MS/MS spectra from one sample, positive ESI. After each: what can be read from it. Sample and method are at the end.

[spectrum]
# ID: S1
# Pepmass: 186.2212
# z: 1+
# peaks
(41.039 26%) (C3H5+)
(43.054 2%)
(57.070 45%) (C4H9+)
(74.096 25%) (C4H12N+)
(84.082 4%)
(97.967 3%)
(100.930 4%)
(125.896 4%)
(128.144 16%) (C8H18N+ (loss of C4H10))
(130.048 4%)
(130.159 57%) (C8H20N+ (loss of C4H8))
(139.886 2%)
(142.903 2%)
(145.103 2%)
(186.221 100%) (C12H28N+ (precursor))
Call: Composition C12H28N+; not identified further. Class: Organonitrogen compounds. (p = 1.00).

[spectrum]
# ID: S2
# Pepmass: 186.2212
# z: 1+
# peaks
(41.038 3%) (C3H5+)
(54.948 4%)
(57.070 42%) (C4H9+)
(74.096 19%) (C4H12N+)
(97.968 3%)
(130.123 7%)
(130.159 73%) (C8H20N+ (loss of C4H8))
(186.221 100%) (C12H28N+ (precursor))
Call: Composition C12H28N+; not identified further. Class: Organonitrogen compounds. (p = 1.00).

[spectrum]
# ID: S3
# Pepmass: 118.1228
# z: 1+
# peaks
(44.050 100%) (C2H6N+ (loss of C4H10O))
(45.034 31%) (C2H5O+ (loss of C4H11N))
(46.066 9%)
(58.066 77%) (C3H8N+ (loss of C3H8O))
(59.073 77%)
(62.982 4%)
(72.081 71%) (C4H10N+ (loss of C2H6O))
(72.937 19%)
(74.096 9%) (C4H12N+ (loss of C2H4O))
(90.092 3%)
(100.112 49%) (C6H14N+ (loss of H2O))
(118.122 24%) (C6H16NO+ (precursor))
Call: Tentative: N,N-Diethylethanolamine (C6H15NO, [M+H]+), CCN(CC)CCO, or a close isomer. Belongs to Organic nitrogen compounds > Organonitrogen compounds.

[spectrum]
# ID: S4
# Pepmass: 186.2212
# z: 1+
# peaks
(41.039 21%) (C3H5+)
(57.070 33%) (C4H9+)
(58.066 4%) (C3H8N+)
(74.096 42%) (C4H12N+)
(113.039 5%)
(128.143 4%) (C8H18N+ (loss of C4H10))
(130.158 53%) (C8H20N+ (loss of C4H8))
(131.160 6%)
(136.014 8%)
(140.143 2%)
(140.911 5%)
(186.221 100%) (C12H28N+ (precursor))
Call: Composition C12H28N+; not identified further. Class: Organonitrogen compounds. (p = 1.00).

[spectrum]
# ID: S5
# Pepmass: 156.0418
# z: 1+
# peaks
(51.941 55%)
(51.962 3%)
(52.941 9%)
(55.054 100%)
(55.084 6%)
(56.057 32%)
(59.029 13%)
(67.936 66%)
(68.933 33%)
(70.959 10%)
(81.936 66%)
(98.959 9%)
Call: No annotation.

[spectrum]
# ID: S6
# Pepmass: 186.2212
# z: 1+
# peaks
(41.039 23%) (C3H5+)
(57.070 39%) (C4H9+)
(72.938 1%)
(74.097 11%) (C4H12N+)
(110.953 3%)
(128.143 7%) (C8H18N+ (loss of C4H10))
(130.158 44%) (C8H20N+ (loss of C4H8))
(139.918 2%)
(140.911 3%)
(186.220 100%) (C12H28N+ (precursor))
Call: Composition C12H28N+; not identified further. Class: Organonitrogen compounds. (p = 1.00).

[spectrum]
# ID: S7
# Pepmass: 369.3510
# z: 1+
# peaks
(57.035 46%)
(81.070 87%) (C6H9+)
(83.085 44%) (C6H11+)
(95.085 71%) (C7H11+)
(105.068 54%)
(111.114 29%)
(123.115 51%)
(135.117 84%) (C10H15+)
(147.114 60%)
(161.133 80%) (C12H17+)
(165.164 25%) (C12H21+)
(175.148 85%) (C13H19+)
(189.167 23%)
(215.177 46%)
(257.214 27%)
(259.243 40%) (C19H31+)
(304.825 21%)
(369.350 100%) (C27H45+ (precursor))
Call: Composition C27H45+; not identified further. (p = 0.97).

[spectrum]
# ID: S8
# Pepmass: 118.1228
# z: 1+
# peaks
(44.050 100%) (C2H6N+ (loss of C4H10O))
(45.034 24%) (C2H5O+ (loss of C4H11N))
(46.066 6%) (C2H8N+ (loss of C4H8O))
(58.066 86%) (C3H8N+ (loss of C3H8O))
(59.073 73%)
(67.935 6%)
(71.930 9%)
(72.081 62%) (C4H10N+ (loss of C2H6O))
(72.936 11%)
(74.097 18%) (C4H12N+ (loss of C2H4O))
(100.112 43%) (C6H14N+ (loss of H2O))
(118.122 29%) (C6H16NO+ (precursor))
Call: Formula C6H15NO, ion [M+H]+. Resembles N,N-Diethylethanolamine (CCN(CC)CCO) but not peak for peak; possibly an isomer. Compound class: Organic nitrogen compounds / Organonitrogen compounds.

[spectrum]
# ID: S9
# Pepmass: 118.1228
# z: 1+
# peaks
(44.050 100%) (C2H6N+ (loss of C4H10O))
(44.992 3%)
(45.034 38%) (C2H5O+ (loss of C4H11N))
(46.066 7%) (C2H8N+ (loss of C4H8O))
(55.935 6%)
(58.066 66%) (C3H8N+ (loss of C3H8O))
(59.073 78%)
(60.987 3%)
(71.930 11%)
(72.081 79%) (C4H10N+ (loss of C2H6O))
(72.937 15%)
(73.936 5%)
(74.096 29%) (C4H12N+ (loss of C2H4O))
(89.932 5%)
(90.091 8%)
(100.112 47%) (C6H14N+ (loss of H2O))
(118.123 25%) (C6H16NO+ (precursor))
Call: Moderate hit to N,N-Diethylethanolamine, CCN(CC)CCO; C6H15NO as [M+H]+. The formula is firmer than the structure. (Organonitrogen compounds).

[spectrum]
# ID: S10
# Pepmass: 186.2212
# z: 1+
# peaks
(41.040 26%)
(42.034 4%)
(57.071 56%) (C4H9+)
(74.097 14%)
(84.081 5%)
(128.140 6%)
(130.158 55%) (C8H20N+ (loss of C4H8))
(140.147 6%)
(144.897 3%)
(186.221 100%) (C12H28N+ (precursor))
Call: Composition C12H28N+; not identified further. Class: Organonitrogen compounds. (p = 1.00).

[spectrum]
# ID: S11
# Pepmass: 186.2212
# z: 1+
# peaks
(41.039 32%) (C3H5+)
(44.051 4%)
(57.070 36%) (C4H9+)
(72.081 6%) (C4H10N+)
(72.936 6%)
(74.096 18%) (C4H12N+)
(84.960 2%)
(85.934 4%)
(86.095 3%)
(125.866 3%)
(128.146 3%)
(130.130 5%)
(130.158 61%) (C8H20N+ (loss of C4H8))
(140.144 4%)
(186.221 100%) (C12H28N+ (precursor))
Call: Composition C12H28N+; not identified further. Class: Organonitrogen compounds. (p = 1.00).

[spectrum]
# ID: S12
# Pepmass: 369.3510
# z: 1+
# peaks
(91.053 26%) (C7H7+)
(95.086 39%) (C7H11+)
(97.102 56%) (C7H13+)
(105.070 17%) (C8H9+)
(109.103 39%)
(123.116 25%) (C9H15+)
(133.099 23%)
(135.116 35%) (C10H15+)
(147.113 22%)
(149.133 28%) (C11H17+)
(161.133 44%) (C12H17+)
(203.178 17%)
(215.085 27%)
(243.202 21%)
(257.222 21%)
(259.242 22%) (C19H31+)
(287.276 29%)
(369.350 100%) (C27H45+ (precursor))
Call: Composition C27H45+; not identified further. Class: Steroids and steroid derivatives. (p = 1.00).
Ranked candidates: Cholesterol, CC(C)CCCC(C)C1CCC2C3CC=C4CC(O)CCC4(C)C3CCC12C as [M+H-H2O]+ (0.10); CC(C)CCCC(C)C1CCC2C3C(CCC12C)C1(C)CCC=CC12CC32 as [M+H]+ (0.08); 5alpha-cholest-7-en-3beta-ol, CC(C)CCCC(C)C1CCC2C3=CCC4CC(O)CCC4(C)C3CCC21C as [M+H-H2O]+ (0.07); Cholesta-3,5-diene, CC(C)CCCC(C)C1CCC2C3CC=C4C=CCCC4(C)C3CCC12C as [M+H]+ (0.07); none of these (0.68)

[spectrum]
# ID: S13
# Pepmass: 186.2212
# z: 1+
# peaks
(41.039 12%) (C3H5+)
(57.070 13%) (C4H9+)
(72.936 6%)
(74.096 41%) (C4H12N+)
(84.046 16%)
(86.096 10%) (C5H12N+)
(130.159 90%) (C8H20N+ (loss of C4H8))
(158.865 5%)
(186.220 100%) (C12H28N+ (precursor))
Call: Composition C12H28N+; not identified further. Class: Organonitrogen compounds. (p = 1.00).

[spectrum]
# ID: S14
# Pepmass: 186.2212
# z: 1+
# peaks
(41.039 16%) (C3H5+)
(57.070 39%) (C4H9+)
(74.097 28%) (C4H12N+)
(81.044 2%)
(98.928 3%)
(122.948 4%)
(124.901 3%)
(128.143 8%) (C8H18N+ (loss of C4H10))
(130.158 45%) (C8H20N+ (loss of C4H8))
(186.221 100%) (C12H28N+ (precursor))
Call: Composition C12H28N+; not identified further. Class: Organonitrogen compounds. (p = 1.00).

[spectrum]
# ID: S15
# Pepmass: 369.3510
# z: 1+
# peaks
(55.055 30%) (C4H7+)
(71.084 38%)
(81.069 33%) (C6H9+)
(83.087 43%)
(95.085 40%) (C7H11+)
(107.084 26%)
(109.101 66%) (C8H13+)
(121.099 28%)
(123.117 41%) (C9H15+)
(135.115 43%)
(136.121 36%)
(151.148 28%) (C11H19+)
(161.131 88%) (C12H17+)
(211.870 20%)
(233.227 30%) (C17H29+)
(285.256 23%) (C21H33+ (loss of C6H12))
(336.848 40%)
(369.352 100%) (C27H45+ (precursor))
Call: Composition C27H45+; not identified further. (p = 0.96).

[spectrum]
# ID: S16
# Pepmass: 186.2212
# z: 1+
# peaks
(41.039 13%) (C3H5+)
(56.943 3%)
(57.070 34%) (C4H9+)
(74.096 16%) (C4H12N+)
(96.922 3%)
(100.045 3%)
(100.933 3%)
(116.922 3%)
(130.159 57%) (C8H20N+ (loss of C4H8))
(140.911 4%)
(159.089 4%)
(186.221 100%) (C12H28N+ (precursor))
Call: Composition C12H28N+; not identified further. Class: Organonitrogen compounds. (p = 1.00).

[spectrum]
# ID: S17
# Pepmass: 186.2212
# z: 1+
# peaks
(41.038 13%) (C3H5+)
(57.070 40%) (C4H9+)
(74.096 15%) (C4H12N+)
(80.944 9%)
(98.974 4%)
(113.941 5%)
(128.142 3%) (C8H18N+ (loss of C4H10))
(130.159 61%) (C8H20N+ (loss of C4H8))
(136.914 6%)
(140.143 13%)
(140.910 3%)
(158.895 3%)
(186.221 100%) (C12H28N+ (precursor))
Call: Composition C12H28N+; not identified further. Class: Organonitrogen compounds. (p = 1.00).

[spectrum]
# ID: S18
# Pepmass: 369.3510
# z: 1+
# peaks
(69.069 16%) (C5H9+)
(79.057 29%)
(81.071 23%)
(83.086 49%) (C6H11+)
(109.101 13%) (C8H13+)
(111.117 16%) (C8H15+)
(135.114 20%)
(147.115 62%) (C11H15+)
(149.132 15%) (C11H17+)
(161.131 43%)
(179.179 39%) (C13H23+)
(202.163 20%)
(230.200 16%)
(243.207 43%)
(247.237 19%)
(259.237 18%)
(273.254 29%)
(369.352 100%) (C27H45+ (precursor))
Call: Composition C27H45+; not identified further. Class: Steroids and steroid derivatives. (p = 0.96).
Ranked candidates: CC(C)=CCCC(C)C1CCC2C3CC=C4CCCCC4(C)C3CCC12C as [M+H]+ (0.14); CC(CCCC1CC1)C1CCC2C3CC=C4CCCCC4(C)C3CCC12C as [M+H]+ (0.03); Cholest-14-en-3-ol, CC(C)CCCC(C)C1CC=C2C3CCC4CC(O)CCC4(C)C3CCC21C as [M+H-H2O]+ (0.03); none of these (0.80)

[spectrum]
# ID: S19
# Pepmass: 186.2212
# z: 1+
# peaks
(41.039 9%) (C3H5+)
(44.050 5%) (C2H6N+)
(57.070 25%) (C4H9+)
(58.065 2%) (C3H8N+)
(72.081 5%) (C4H10N+)
(72.938 4%)
(74.095 8%) (C4H12N+)
(88.111 3%) (C5H14N+ (loss of C7H14))
(110.903 3%)
(116.927 4%)
(128.142 8%) (C8H18N+ (loss of C4H10))
(130.159 48%) (C8H20N+ (loss of C4H8))
(140.910 5%)
(143.028 3%)
(159.088 3%)
(168.949 3%)
(186.221 100%) (C12H28N+ (precursor))
Call: Composition C12H28N+; not identified further. Class: Organonitrogen compounds. (p = 1.00).

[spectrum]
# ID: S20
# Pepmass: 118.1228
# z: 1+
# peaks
(43.042 4%)
(44.050 100%) (C2H6N+ (loss of C4H10O))
(45.034 48%) (C2H5O+ (loss of C4H11N))
(46.065 12%) (C2H8N+ (loss of C4H8O))
(58.066 90%) (C3H8N+ (loss of C3H8O))
(59.073 86%)
(62.983 4%)
(70.064 4%) (C4H8N+ (loss of C2H8O))
(72.081 71%) (C4H10N+ (loss of C2H6O))
(72.937 19%)
(74.097 28%) (C4H12N+ (loss of C2H4O))
(85.937 5%)
(100.112 59%) (C6H14N+ (loss of H2O))
(118.122 31%) (C6H16NO+ (precursor))
Call: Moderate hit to N,N-Diethylethanolamine, OCCN(CC)CC; C6H15NO as [M+H]+. The formula is firmer than the structure. Belongs to Organic nitrogen compounds / Organonitrogen compounds.

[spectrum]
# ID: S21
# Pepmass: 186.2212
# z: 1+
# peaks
(41.039 11%) (C3H5+)
(44.051 6%)
(57.070 25%) (C4H9+)
(67.935 3%)
(72.081 5%) (C4H10N+)
(74.097 27%) (C4H12N+)
(86.953 4%)
(116.963 3%)
(130.159 66%) (C8H20N+ (loss of C4H8))
(135.907 2%)
(186.220 100%) (C12H28N+ (precursor))
Call: Composition C12H28N+; not identified further. Class: Organonitrogen compounds. (p = 1.00).

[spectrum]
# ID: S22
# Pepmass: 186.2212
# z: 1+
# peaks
(41.039 16%) (C3H5+)
(44.049 12%) (C2H6N+)
(56.966 8%)
(57.070 57%) (C4H9+)
(74.097 14%) (C4H12N+)
(87.935 2%)
(97.063 5%)
(128.143 3%) (C8H18N+ (loss of C4H10))
(130.159 67%) (C8H20N+ (loss of C4H8))
(131.160 7%)
(139.957 3%)
(140.143 2%)
(142.925 3%)
(186.220 100%) (C12H28N+ (precursor))
Call: Composition C12H28N+; not identified further. Class: Organonitrogen compounds. (p = 1.00).

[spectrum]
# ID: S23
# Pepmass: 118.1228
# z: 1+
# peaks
(44.050 100%) (C2H6N+ (loss of C4H10O))
(45.034 28%) (C2H5O+ (loss of C4H11N))
(46.065 11%) (C2H8N+ (loss of C4H8O))
(55.934 4%)
(58.066 96%) (C3H8N+ (loss of C3H8O))
(59.073 89%)
(67.935 12%)
(70.064 3%) (C4H8N+ (loss of C2H8O))
(71.930 11%)
(72.081 74%) (C4H10N+ (loss of C2H6O))
(72.937 20%)
(74.097 24%) (C4H12N+ (loss of C2H4O))
(89.938 4%)
(90.091 8%)
(90.902 3%)
(100.112 54%) (C6H14N+ (loss of H2O))
(118.122 26%) (C6H16NO+ (precursor))
Call: Tentative: N,N-Diethylethanolamine (C6H15NO, [M+H]+), C(O)CN(CC)CC, or a close isomer. (Organonitrogen compounds).

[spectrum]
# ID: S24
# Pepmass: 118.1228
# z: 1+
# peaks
(42.034 4%)
(43.042 3%)
(44.050 98%) (C2H6N+ (loss of C4H10O))
(44.992 4%)
(45.034 48%) (C2H5O+ (loss of C4H11N))
(46.066 6%) (C2H8N+ (loss of C4H8O))
(58.066 100%) (C3H8N+ (loss of C3H8O))
(59.073 97%)
(68.942 3%)
(71.930 6%)
(72.081 87%) (C4H10N+ (loss of C2H6O))
(72.936 17%)
(74.096 21%) (C4H12N+ (loss of C2H4O))
(85.940 3%)
(100.112 59%) (C6H14N+ (loss of H2O))
(118.122 33%) (C6H16NO+ (precursor))
Call: Tentative: N,N-Diethylethanolamine (C6H15NO, [M+H]+), CCN(CC)CCO, or a close isomer. Class: Organic nitrogen compounds > Organonitrogen compounds.

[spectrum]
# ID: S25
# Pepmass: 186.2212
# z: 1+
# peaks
(41.038 11%) (C3H5+)
(57.070 23%) (C4H9+)
(72.080 4%) (C4H10N+)
(74.097 33%) (C4H12N+)
(97.969 4%)
(99.983 5%)
(110.904 5%)
(128.144 4%) (C8H18N+ (loss of C4H10))
(130.159 70%) (C8H20N+ (loss of C4H8))
(186.221 100%) (C12H28N+ (precursor))
Call: Composition C12H28N+; not identified further. Class: Organonitrogen compounds. (p = 1.00).

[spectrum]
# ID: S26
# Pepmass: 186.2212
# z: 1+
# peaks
(41.038 6%) (C3H5+)
(57.071 32%) (C4H9+)
(67.934 2%)
(74.097 14%) (C4H12N+)
(86.097 5%) (C5H12N+)
(130.159 54%) (C8H20N+ (loss of C4H8))
(186.221 100%) (C12H28N+ (precursor))
Call: Composition C12H28N+; not identified further. Class: Organonitrogen compounds. (p = 1.00).

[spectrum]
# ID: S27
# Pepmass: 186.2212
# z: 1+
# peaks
(41.039 25%) (C3H5+)
(57.070 39%) (C4H9+)
(84.046 3%)
(85.066 3%)
(100.930 3%)
(112.949 3%)
(116.962 4%)
(130.158 69%) (C8H20N+ (loss of C4H8))
(140.140 4%)
(186.220 100%) (C12H28N+ (precursor))
Call: Composition C12H28N+; not identified further. Class: Organonitrogen compounds. (p = 1.00).

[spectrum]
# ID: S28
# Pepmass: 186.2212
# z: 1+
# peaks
(41.039 9%) (C3H5+)
(56.942 3%)
(57.070 64%) (C4H9+)
(74.096 5%) (C4H12N+)
(86.096 4%) (C5H12N+)
(97.946 3%)
(104.069 4%)
(130.159 47%) (C8H20N+ (loss of C4H8))
(141.993 3%)
(169.860 3%)
(186.221 100%) (C12H28N+ (precursor))
Call: Composition C12H28N+; not identified further. Class: Organonitrogen compounds. (p = 1.00).

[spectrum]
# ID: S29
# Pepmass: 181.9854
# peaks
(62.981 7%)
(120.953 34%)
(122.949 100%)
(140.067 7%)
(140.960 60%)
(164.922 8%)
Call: No confident match or formula.

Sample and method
Source: Homo sapiens
MS platform: 6545 Q-TOF LC/MS
Study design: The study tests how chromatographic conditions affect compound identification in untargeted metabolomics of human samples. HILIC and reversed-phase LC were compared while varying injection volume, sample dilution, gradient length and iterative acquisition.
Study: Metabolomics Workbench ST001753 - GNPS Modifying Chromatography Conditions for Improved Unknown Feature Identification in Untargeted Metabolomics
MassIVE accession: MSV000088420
